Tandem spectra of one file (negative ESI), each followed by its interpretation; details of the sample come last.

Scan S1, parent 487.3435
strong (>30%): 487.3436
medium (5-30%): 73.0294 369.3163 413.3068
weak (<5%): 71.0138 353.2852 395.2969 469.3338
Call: The ion is C30H47O5-. Estimated probability 1.00. CE 27.5.
Fragment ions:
71.0138: C3H3O2-
73.0294: C3H5O2-
353.2852: C25H37O-
369.3163: C26H41O-
395.2969: C27H39O2-
413.3068: C27H41O3-
469.3338: C30H45O4-
487.3436: precursor

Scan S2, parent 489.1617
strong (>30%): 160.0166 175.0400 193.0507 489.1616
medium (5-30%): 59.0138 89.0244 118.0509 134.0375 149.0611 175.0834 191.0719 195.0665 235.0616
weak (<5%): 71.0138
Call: Ion C21H29O13-, likely [M-H]- of C21H30O13; structure open. Likely class: Fatty Acyls. Estimated probability 0.98. CE 27.5.
Fragment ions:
59.0138: C2H3O2-
71.0138: C3H3O2-
89.0244: C3H5O3-
134.0375: C8H6O2-•
149.0611: C9H9O2-
175.0400: C10H7O3-
191.0719: C11H11O3-
193.0507: C10H9O4-
195.0665: C10H11O4-
235.0616: C12H11O5-
489.1616: precursor
Chance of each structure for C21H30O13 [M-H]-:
COc1cc(C=CC(=O)OCC2OC(OCC(O)C(O)C(O)CO)C(O)C(O)C2O)ccc1O (in silico) (0.11)
not listed (0.89)

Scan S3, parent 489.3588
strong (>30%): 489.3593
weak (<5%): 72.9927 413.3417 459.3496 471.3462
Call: The ion is C30H49O5-. Estimated probability 0.99. CE 27.5.
Fragment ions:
72.9927: C2HO3-
413.3417: C28H45O2-
459.3496: C29H47O4-
489.3593: precursor

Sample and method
Species named by the depositors: Astragalus membranaceus
Instrument: Q Exactive
Title: Reference metabolome of Astragalus membranaceus, several tissues, redundant spectra removed
